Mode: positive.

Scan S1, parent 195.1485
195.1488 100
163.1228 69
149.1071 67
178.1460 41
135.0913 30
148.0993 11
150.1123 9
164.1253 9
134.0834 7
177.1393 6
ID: Tentative composition C11H19N2O+. Estimated probability 0.59. RT = 6.6 min.
Peak formulas, by exact mass: m/z 135.0913 C8H11N2+ loss of C3H8O; m/z 148.0993 C9H12N2+•; m/z 149.1071 C9H13N2+ loss of C2H6O; m/z 163.1228 C10H15N2+ loss of CH4O; m/z 177.1393 C11H17N2+ loss of H2O; m/z 178.1460 C11H18N2+•; m/z 195.1488 C11H19N2O+ (precursor)

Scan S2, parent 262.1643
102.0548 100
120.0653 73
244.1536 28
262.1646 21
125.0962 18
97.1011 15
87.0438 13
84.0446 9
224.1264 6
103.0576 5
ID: Ion C12H24NO5+, likely [M+H]+ of C12H23NO5; structure open. Estimated probability 0.99. RT = 6.0 min.
Peak formulas, by exact mass: m/z 84.0446 C4H6NO+ loss of C8H18O4; m/z 87.0438 C4H7O2+ loss of C8H17NO3; m/z 97.1011 C7H13+ loss of C5H11NO5; m/z 102.0548 C4H8NO2+ loss of C8H16O3; m/z 120.0653 C4H10NO3+ loss of C8H14O2; m/z 125.0962 C8H13O+ loss of C4H11NO4; m/z 244.1536 C12H22NO4+ loss of H2O; m/z 262.1646 C12H24NO5+ (precursor)

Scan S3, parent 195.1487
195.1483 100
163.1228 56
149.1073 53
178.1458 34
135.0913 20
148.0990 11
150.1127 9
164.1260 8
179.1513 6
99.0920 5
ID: Ion formula C11H19N2O+; adduct and structure open. Estimated probability 1.00. RT = 6.6 min.
Peak formulas, by exact mass: m/z 99.0920 C5H11N2+ loss of C6H8O; m/z 135.0913 C8H11N2+ loss of C3H8O; m/z 148.0990 C9H12N2+•; m/z 149.1073 C9H13N2+ loss of C2H6O; m/z 163.1228 C10H15N2+ loss of CH4O; m/z 178.1458 C11H18N2+•; m/z 195.1483 C11H19N2O+ (precursor)

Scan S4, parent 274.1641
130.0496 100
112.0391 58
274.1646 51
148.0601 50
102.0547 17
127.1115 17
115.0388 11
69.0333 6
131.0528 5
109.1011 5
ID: Ion C13H24NO5+, likely [M+H]+ of C13H23NO5; structure open. Estimated probability 0.99. RT = 6.8 min.
Peak formulas, by exact mass: m/z 69.0333 C4H5O+; m/z 102.0547 C4H8NO2+ loss of C9H16O3; m/z 109.1011 C8H13+ loss of C5H11NO5; m/z 112.0391 C5H6NO2+ loss of C8H18O3; m/z 115.0388 C5H7O3+ loss of C8H17NO2; m/z 127.1115 C8H15O+ loss of C5H9NO4; m/z 130.0496 C5H8NO3+ loss of C8H16O2; m/z 148.0601 C5H10NO4+ loss of C8H14O; m/z 274.1646 C13H24NO5+ (precursor)

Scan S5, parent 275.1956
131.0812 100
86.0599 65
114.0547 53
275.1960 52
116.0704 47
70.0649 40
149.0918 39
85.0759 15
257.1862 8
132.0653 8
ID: Ion C13H27N2O4+, likely [M+H]+ of C13H26N2O4; structure open. Estimated probability 1.00. RT = 6.0 min.
Candidates for C13H26N2O4 [M+H]+, with the chance of each: 13% CCCCCCCC(=O)N(O)CCCC(N)C(=O)O (in silico); 87% not listed
Peak formulas, by exact mass: m/z 70.0649 C4H8N+; m/z 85.0759 C4H9N2+ loss of C9H18O4; m/z 86.0599 C4H8NO+ loss of C9H19NO3; m/z 114.0547 C5H8NO2+ loss of C8H19NO2; m/z 116.0704 C5H10NO2+ loss of C8H17NO2; m/z 131.0812 C5H11N2O2+ loss of C8H16O2; m/z 132.0653 C5H10NO3+ loss of C8H17NO; m/z 149.0918 C5H13N2O3+ loss of C8H14O; m/z 257.1862 C13H25N2O3+ loss of H2O; m/z 275.1960 C13H27N2O4+ (precursor)

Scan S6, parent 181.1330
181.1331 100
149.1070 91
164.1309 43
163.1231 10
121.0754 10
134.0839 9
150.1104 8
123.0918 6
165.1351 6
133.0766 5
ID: Ion C10H17N2O+, likely [M+H]+ of C10H16N2O; structure open. Estimated probability 0.91. RT = 6.8 min.
Candidates for C10H16N2O [M+H]+, with the chance of each: 24% 1-oxido-2,5-di(propan-2-yl)pyrazin-1-ium, CC(C)c1c[n+]([O-])c(C(C)C)cn1; 76% not listed
Peak formulas, by exact mass: m/z 121.0754 C7H9N2+ loss of C3H8O; m/z 123.0918 C7H11N2+ loss of C3H6O; m/z 133.0766 C8H9N2+ loss of C2H8O; m/z 149.1070 C9H13N2+ loss of CH4O; m/z 163.1231 C10H15N2+ loss of H2O; m/z 164.1309 C10H16N2+•; m/z 181.1331 C10H17N2O+ (precursor)

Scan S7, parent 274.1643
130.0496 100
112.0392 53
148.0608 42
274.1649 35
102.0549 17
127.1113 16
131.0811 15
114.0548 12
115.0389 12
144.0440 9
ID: Ion C13H24NO5+, likely [M+H]+ of C13H23NO5; structure open. Estimated probability 0.98. RT = 6.7 min.
Peak formulas, by exact mass: m/z 102.0549 C4H8NO2+ loss of C9H16O3; m/z 112.0392 C5H6NO2+ loss of C8H18O3; m/z 114.0548 C5H8NO2+ loss of C8H16O3; m/z 115.0389 C5H7O3+ loss of C8H17NO2; m/z 127.1113 C8H15O+ loss of C5H9NO4; m/z 130.0496 C5H8NO3+ loss of C8H16O2; m/z 144.0440 C9H6NO+ loss of C4H18O4; m/z 148.0608 C5H10NO4+ loss of C8H14O; m/z 274.1649 C13H24NO5+ (precursor)

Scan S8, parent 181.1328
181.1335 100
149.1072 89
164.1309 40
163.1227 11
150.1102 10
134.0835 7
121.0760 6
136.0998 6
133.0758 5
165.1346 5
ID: Ion C10H17N2O+, likely [M+H]+ of C10H16N2O; structure open. Estimated probability 0.91. RT = 6.3 min.
Candidates for C10H16N2O [M+H]+, with the chance of each: 24% 1-oxido-2,5-di(propan-2-yl)pyrazin-1-ium, CC(C)c1c[n+]([O-])c(C(C)C)cn1; 76% not listed
Peak formulas, by exact mass: m/z 121.0760 C7H9N2+ loss of C3H8O; m/z 133.0758 C8H9N2+ loss of C2H8O; m/z 149.1072 C9H13N2+ loss of CH4O; m/z 163.1227 C10H15N2+ loss of H2O; m/z 164.1309 C10H16N2+•; m/z 181.1335 C10H17N2O+ (precursor)

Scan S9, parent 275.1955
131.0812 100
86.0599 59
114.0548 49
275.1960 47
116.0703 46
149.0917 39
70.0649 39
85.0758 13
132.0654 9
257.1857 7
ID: Ion C13H27N2O4+, likely [M+H]+ of C13H26N2O4; structure open. Estimated probability 1.00. RT = 6.0 min.
Candidates for C13H26N2O4 [M+H]+, with the chance of each: 13% CCCCCCCC(=O)N(O)CCCC(N)C(=O)O (in silico); 87% not listed
Peak formulas, by exact mass: m/z 70.0649 C4H8N+; m/z 85.0758 C4H9N2+ loss of C9H18O4; m/z 86.0599 C4H8NO+ loss of C9H19NO3; m/z 114.0548 C5H8NO2+ loss of C8H19NO2; m/z 116.0703 C5H10NO2+ loss of C8H17NO2; m/z 131.0812 C5H11N2O2+ loss of C8H16O2; m/z 132.0654 C5H10NO3+ loss of C8H17NO; m/z 149.0917 C5H13N2O3+ loss of C8H14O; m/z 257.1857 C13H25N2O3+ loss of H2O; m/z 275.1960 C13H27N2O4+ (precursor)

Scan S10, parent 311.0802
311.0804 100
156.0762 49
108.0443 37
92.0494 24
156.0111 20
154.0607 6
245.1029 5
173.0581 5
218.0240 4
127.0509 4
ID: [M+H]+, C12H14N4O4S, COc1cc(NS(=O)(=O)c2ccc(N)cc2)nc(OC)n1, Sulfadimethoxine [level 2] The spectrum does not separate it from Sulfadoxine (COc1ncnc(NS(=O)(=O)c2ccc(N)cc2)c1OC). RT = 6.1 min.
Peak formulas, by exact mass: m/z 92.0494 C6H6N+; m/z 108.0443 C6H6NO+; m/z 127.0509 C5H7N2O2+ loss of C7H8N2O2S; m/z 154.0607 C6H8N3O2+ loss of C6H7NO2S; m/z 156.0111 C6H6NO2S+ loss of C6H9N3O2; m/z 156.0762 C6H10N3O2+ loss of C6H5NO2S; m/z 245.1029 C12H13N4O2+ loss of H2O2S; m/z 311.0804 C12H15N4O4S+ (precursor)

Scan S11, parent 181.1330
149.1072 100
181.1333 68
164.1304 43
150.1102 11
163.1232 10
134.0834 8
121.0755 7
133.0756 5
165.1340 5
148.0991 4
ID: Ion formula C10H17N2O+; adduct and structure open. Estimated probability 1.00. RT = 6.1 min.
Peak formulas, by exact mass: m/z 121.0755 C7H9N2+ loss of C3H8O; m/z 133.0756 C8H9N2+ loss of C2H8O; m/z 149.1072 C9H13N2+ loss of CH4O; m/z 163.1232 C10H15N2+ loss of H2O; m/z 164.1304 C10H16N2+•; m/z 181.1333 C10H17N2O+ (precursor)

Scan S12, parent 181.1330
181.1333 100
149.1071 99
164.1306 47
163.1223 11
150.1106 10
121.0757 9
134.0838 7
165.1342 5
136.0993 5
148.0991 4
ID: Ion C10H17N2O+, likely [M+H]+ of C10H16N2O; structure open. Estimated probability 0.91. RT = 6.6 min.
Candidates for C10H16N2O [M+H]+, with the chance of each: 24% 1-oxido-2,5-di(propan-2-yl)pyrazin-1-ium, CC(C)c1c[n+]([O-])c(C(C)C)cn1; 76% not listed
Peak formulas, by exact mass: m/z 121.0757 C7H9N2+ loss of C3H8O; m/z 149.1071 C9H13N2+ loss of CH4O; m/z 163.1223 C10H15N2+ loss of H2O; m/z 164.1306 C10H16N2+•; m/z 181.1333 C10H17N2O+ (precursor)

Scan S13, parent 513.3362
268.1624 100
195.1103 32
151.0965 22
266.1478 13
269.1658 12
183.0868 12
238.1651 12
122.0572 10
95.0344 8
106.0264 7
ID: No annotation. RT = 6.6 min

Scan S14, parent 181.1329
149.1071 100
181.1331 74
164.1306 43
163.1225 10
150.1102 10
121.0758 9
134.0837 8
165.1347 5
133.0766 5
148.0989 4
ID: Ion formula C10H17N2O+; adduct and structure open. Estimated probability 1.00. RT = 6.1 min.
Peak formulas, by exact mass: m/z 121.0758 C7H9N2+ loss of C3H8O; m/z 133.0766 C8H9N2+ loss of C2H8O; m/z 149.1071 C9H13N2+ loss of CH4O; m/z 163.1225 C10H15N2+ loss of H2O; m/z 164.1306 C10H16N2+•; m/z 181.1331 C10H17N2O+ (precursor)

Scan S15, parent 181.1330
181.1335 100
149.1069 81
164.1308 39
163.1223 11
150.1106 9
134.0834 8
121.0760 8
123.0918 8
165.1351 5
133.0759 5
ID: Ion C10H17N2O+, likely [M+H]+ of C10H16N2O; structure open. Estimated probability 0.90. RT = 6.9 min.
Candidates for C10H16N2O [M+H]+, with the chance of each: 24% 1-oxido-2,5-di(propan-2-yl)pyrazin-1-ium, CC(C)c1c[n+]([O-])c(C(C)C)cn1; 76% not listed
Peak formulas, by exact mass: m/z 121.0760 C7H9N2+ loss of C3H8O; m/z 123.0918 C7H11N2+ loss of C3H6O; m/z 133.0759 C8H9N2+ loss of C2H8O; m/z 134.0834 C8H10N2+•; m/z 149.1069 C9H13N2+ loss of CH4O; m/z 163.1223 C10H15N2+ loss of H2O; m/z 164.1308 C10H16N2+•; m/z 181.1335 C10H17N2O+ (precursor)

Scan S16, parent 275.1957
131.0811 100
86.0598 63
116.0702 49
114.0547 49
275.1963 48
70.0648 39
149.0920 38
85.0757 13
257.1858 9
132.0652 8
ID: Ion C13H27N2O4+, likely [M+H]+ of C13H26N2O4; structure open. Estimated probability 1.00. RT = 6.1 min.
Candidates for C13H26N2O4 [M+H]+, with the chance of each: 13% CCCCCCCC(=O)N(O)CCCC(N)C(=O)O (in silico); 87% not listed
Peak formulas, by exact mass: m/z 70.0648 C4H8N+; m/z 85.0757 C4H9N2+ loss of C9H18O4; m/z 86.0598 C4H8NO+ loss of C9H19NO3; m/z 114.0547 C5H8NO2+ loss of C8H19NO2; m/z 116.0702 C5H10NO2+ loss of C8H17NO2; m/z 131.0811 C5H11N2O2+ loss of C8H16O2; m/z 132.0652 C5H10NO3+ loss of C8H17NO; m/z 149.0920 C5H13N2O3+ loss of C8H14O; m/z 257.1858 C13H25N2O3+ loss of H2O; m/z 275.1963 C13H27N2O4+ (precursor)

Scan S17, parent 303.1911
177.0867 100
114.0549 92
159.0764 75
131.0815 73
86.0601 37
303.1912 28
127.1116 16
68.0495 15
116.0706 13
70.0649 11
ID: Ion formula C14H27N2O5+; adduct and structure open. Estimated probability 0.95. RT = 6.9 min.
Peak formulas, by exact mass: m/z 68.0495 C4H6N+; m/z 70.0649 C4H8N+; m/z 86.0601 C4H8NO+; m/z 114.0549 C5H8NO2+ loss of C9H19NO3; m/z 116.0706 C5H10NO2+ loss of C9H17NO3; m/z 127.1116 C8H15O+ loss of C6H12N2O4; m/z 131.0815 C5H11N2O2+ loss of C9H16O3; m/z 159.0764 C6H11N2O3+ loss of C8H16O2; m/z 177.0867 C6H13N2O4+ loss of C8H14O; m/z 303.1912 C14H27N2O5+ (precursor)

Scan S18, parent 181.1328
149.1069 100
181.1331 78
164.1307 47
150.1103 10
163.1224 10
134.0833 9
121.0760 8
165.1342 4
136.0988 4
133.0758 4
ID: Ion formula C10H17N2O+; adduct and structure open. Estimated probability 1.00. RT = 5.9 min.
Peak formulas, by exact mass: m/z 121.0760 C7H9N2+ loss of C3H8O; m/z 149.1069 C9H13N2+ loss of CH4O; m/z 163.1224 C10H15N2+ loss of H2O; m/z 164.1307 C10H16N2+•; m/z 181.1331 C10H17N2O+ (precursor)

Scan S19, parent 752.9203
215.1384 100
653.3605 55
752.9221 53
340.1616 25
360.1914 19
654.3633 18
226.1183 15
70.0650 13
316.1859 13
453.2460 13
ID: Unassigned. RT = 6.1 min

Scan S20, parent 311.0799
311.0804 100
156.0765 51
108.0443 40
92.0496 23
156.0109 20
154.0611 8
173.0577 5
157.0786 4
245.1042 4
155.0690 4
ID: C12H14N4O4S, seen as [M+H]+. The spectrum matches Sulfadimethoxine, COc1cc(NS(=O)(=O)c2ccc(N)cc2)nc(OC)n1 (MSI level 2). The isomer Sulfadoxine (COc1ncnc(NS(=O)(=O)c2ccc(N)cc2)c1OC) fits about as well. RT = 6.1 min.
Peak formulas, by exact mass: m/z 92.0496 C6H6N+; m/z 108.0443 C6H6NO+; m/z 154.0611 C6H8N3O2+ loss of C6H7NO2S; m/z 156.0109 C6H6NO2S+ loss of C6H9N3O2; m/z 156.0765 C6H10N3O2+ loss of C6H5NO2S; m/z 245.1042 C12H13N4O2+ loss of H2O2S; m/z 311.0804 C12H15N4O4S+ (precursor)

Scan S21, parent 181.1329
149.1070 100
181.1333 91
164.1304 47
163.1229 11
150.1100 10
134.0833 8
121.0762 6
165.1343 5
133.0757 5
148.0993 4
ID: Ion C10H17N2O+, likely [M+H]+ of C10H16N2O; structure open. Estimated probability 0.90. RT = 6.1 min.
Candidates for C10H16N2O [M+H]+, with the chance of each: 24% 1-oxido-2,5-di(propan-2-yl)pyrazin-1-ium, CC(C)c1c[n+]([O-])c(C(C)C)cn1; 76% not listed
Peak formulas, by exact mass: m/z 121.0762 C7H9N2+ loss of C3H8O; m/z 133.0757 C8H9N2+ loss of C2H8O; m/z 149.1070 C9H13N2+ loss of CH4O; m/z 163.1229 C10H15N2+ loss of H2O; m/z 164.1304 C10H16N2+•; m/z 181.1333 C10H17N2O+ (precursor)

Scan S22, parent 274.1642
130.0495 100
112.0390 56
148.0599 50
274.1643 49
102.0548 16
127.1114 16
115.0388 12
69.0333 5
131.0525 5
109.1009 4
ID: Ion C13H24NO5+, likely [M+H]+ of C13H23NO5; structure open. Estimated probability 0.99. RT = 6.8 min.
Peak formulas, by exact mass: m/z 69.0333 C4H5O+; m/z 102.0548 C4H8NO2+ loss of C9H16O3; m/z 109.1009 C8H13+ loss of C5H11NO5; m/z 112.0390 C5H6NO2+ loss of C8H18O3; m/z 115.0388 C5H7O3+ loss of C8H17NO2; m/z 127.1114 C8H15O+ loss of C5H9NO4; m/z 130.0495 C5H8NO3+ loss of C8H16O2; m/z 148.0599 C5H10NO4+ loss of C8H14O; m/z 274.1643 C13H24NO5+ (precursor)

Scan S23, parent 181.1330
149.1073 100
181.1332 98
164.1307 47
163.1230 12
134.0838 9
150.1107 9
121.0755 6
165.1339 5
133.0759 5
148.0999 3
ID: Ion C10H17N2O+, likely [M+H]+ of C10H16N2O; structure open. Estimated probability 0.91. RT = 6.6 min.
Candidates for C10H16N2O [M+H]+, with the chance of each: 24% 1-oxido-2,5-di(propan-2-yl)pyrazin-1-ium, CC(C)c1c[n+]([O-])c(C(C)C)cn1; 76% not listed
Peak formulas, by exact mass: m/z 121.0755 C7H9N2+ loss of C3H8O; m/z 133.0759 C8H9N2+ loss of C2H8O; m/z 149.1073 C9H13N2+ loss of CH4O; m/z 163.1230 C10H15N2+ loss of H2O; m/z 164.1307 C10H16N2+•; m/z 181.1332 C10H17N2O+ (precursor)

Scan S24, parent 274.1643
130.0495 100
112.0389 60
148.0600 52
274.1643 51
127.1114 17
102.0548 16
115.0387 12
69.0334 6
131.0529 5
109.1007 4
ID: Ion C13H24NO5+, likely [M+H]+ of C13H23NO5; structure open. Estimated probability 0.96. RT = 6.9 min.
Candidates for C13H23NO5 [M+H]+, with the chance of each: 33% Glu-C8:0, CCCCCCCC(=O)NC(CCC(=O)O)C(=O)O; 67% not listed
Peak formulas, by exact mass: m/z 69.0334 C4H5O+; m/z 102.0548 C4H8NO2+ loss of C9H16O3; m/z 109.1007 C8H13+ loss of C5H11NO5; m/z 112.0389 C5H6NO2+ loss of C8H18O3; m/z 115.0387 C5H7O3+ loss of C8H17NO2; m/z 127.1114 C8H15O+ loss of C5H9NO4; m/z 130.0495 C5H8NO3+ loss of C8H16O2; m/z 148.0600 C5H10NO4+ loss of C8H14O; m/z 274.1643 C13H24NO5+ (precursor)

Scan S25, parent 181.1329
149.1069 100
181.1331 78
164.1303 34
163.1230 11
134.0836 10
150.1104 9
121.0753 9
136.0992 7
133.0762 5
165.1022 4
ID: Ion C10H17N2O+, likely [M+H]+ of C10H16N2O; structure open. Estimated probability 0.92. RT = 6.3 min.
Candidates for C10H16N2O [M+H]+, with the chance of each: 24% 1-oxido-2,5-di(propan-2-yl)pyrazin-1-ium, CC(C)c1c[n+]([O-])c(C(C)C)cn1; 76% not listed
Peak formulas, by exact mass: m/z 121.0753 C7H9N2+ loss of C3H8O; m/z 133.0762 C8H9N2+ loss of C2H8O; m/z 149.1069 C9H13N2+ loss of CH4O; m/z 163.1230 C10H15N2+ loss of H2O; m/z 164.1303 C10H16N2+•; m/z 165.1022 C9H13N2O+ loss of CH4; m/z 181.1331 C10H17N2O+ (precursor)

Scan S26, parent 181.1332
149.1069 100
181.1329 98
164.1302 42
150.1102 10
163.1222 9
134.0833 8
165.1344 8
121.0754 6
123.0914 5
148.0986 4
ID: Ion C10H17N2O+, likely [M+H]+ of C10H16N2O; structure open. Estimated probability 0.90. RT = 6.8 min.
Candidates for C10H16N2O [M+H]+, with the chance of each: 24% 1-oxido-2,5-di(propan-2-yl)pyrazin-1-ium, CC(C)c1c[n+]([O-])c(C(C)C)cn1; 76% not listed
Peak formulas, by exact mass: m/z 121.0754 C7H9N2+ loss of C3H8O; m/z 123.0914 C7H11N2+ loss of C3H6O; m/z 149.1069 C9H13N2+ loss of CH4O; m/z 163.1222 C10H15N2+ loss of H2O; m/z 164.1302 C10H16N2+•; m/z 181.1329 C10H17N2O+ (precursor)

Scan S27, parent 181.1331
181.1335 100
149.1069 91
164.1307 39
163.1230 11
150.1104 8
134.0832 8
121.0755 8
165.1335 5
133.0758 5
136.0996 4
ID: Ion C10H17N2O+, likely [M+H]+ of C10H16N2O; structure open. Estimated probability 0.91. RT = 6.5 min.
Candidates for C10H16N2O [M+H]+, with the chance of each: 24% 1-oxido-2,5-di(propan-2-yl)pyrazin-1-ium, CC(C)c1c[n+]([O-])c(C(C)C)cn1; 76% not listed
Peak formulas, by exact mass: m/z 121.0755 C7H9N2+ loss of C3H8O; m/z 133.0758 C8H9N2+ loss of C2H8O; m/z 149.1069 C9H13N2+ loss of CH4O; m/z 163.1230 C10H15N2+ loss of H2O; m/z 164.1307 C10H16N2+•; m/z 181.1335 C10H17N2O+ (precursor)

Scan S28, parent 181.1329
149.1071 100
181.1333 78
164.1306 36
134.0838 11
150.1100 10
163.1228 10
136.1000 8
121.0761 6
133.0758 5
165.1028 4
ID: Ion C10H17N2O+, likely [M+H]+ of C10H16N2O; structure open. Estimated probability 0.91. RT = 6.3 min.
Candidates for C10H16N2O [M+H]+, with the chance of each: 24% 1-oxido-2,5-di(propan-2-yl)pyrazin-1-ium, CC(C)c1c[n+]([O-])c(C(C)C)cn1; 76% not listed
Peak formulas, by exact mass: m/z 121.0761 C7H9N2+ loss of C3H8O; m/z 133.0758 C8H9N2+ loss of C2H8O; m/z 134.0838 C8H10N2+•; m/z 149.1071 C9H13N2+ loss of CH4O; m/z 163.1228 C10H15N2+ loss of H2O; m/z 164.1306 C10H16N2+•; m/z 165.1028 C9H13N2O+ loss of CH4; m/z 181.1333 C10H17N2O+ (precursor)

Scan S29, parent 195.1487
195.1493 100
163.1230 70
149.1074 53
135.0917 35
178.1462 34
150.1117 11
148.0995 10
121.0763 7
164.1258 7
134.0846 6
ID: Ion formula C11H19N2O+; adduct and structure open. Estimated probability 1.00. RT = 6.6 min.
Peak formulas, by exact mass: m/z 121.0763 C7H9N2+ loss of C4H10O; m/z 135.0917 C8H11N2+ loss of C3H8O; m/z 148.0995 C9H12N2+•; m/z 149.1074 C9H13N2+ loss of C2H6O; m/z 163.1230 C10H15N2+ loss of CH4O; m/z 178.1462 C11H18N2+•; m/z 195.1493 C11H19N2O+ (precursor)

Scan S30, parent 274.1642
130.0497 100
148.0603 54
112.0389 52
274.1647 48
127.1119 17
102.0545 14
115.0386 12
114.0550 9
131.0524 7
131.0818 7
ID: Ion C13H24NO5+, likely [M+H]+ of C13H23NO5; structure open. Estimated probability 0.96. RT = 6.7 min.
Candidates for C13H23NO5 [M+H]+, with the chance of each: 33% Glu-C8:0, CCCCCCCC(=O)NC(CCC(=O)O)C(=O)O; 67% not listed
Peak formulas, by exact mass: m/z 102.0545 C4H8NO2+ loss of C9H16O3; m/z 112.0389 C5H6NO2+ loss of C8H18O3; m/z 114.0550 C5H8NO2+ loss of C8H16O3; m/z 115.0386 C5H7O3+ loss of C8H17NO2; m/z 127.1119 C8H15O+ loss of C5H9NO4; m/z 130.0497 C5H8NO3+ loss of C8H16O2; m/z 148.0603 C5H10NO4+ loss of C8H14O; m/z 274.1647 C13H24NO5+ (precursor)

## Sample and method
Organism: Burkholderia cenocepacia
Instrument: impact II
Genotype: wild type
Method: positive mode, impact II
Medium: M9 minimal medium
Extract: C18 SPE
Strain: K56-2
Data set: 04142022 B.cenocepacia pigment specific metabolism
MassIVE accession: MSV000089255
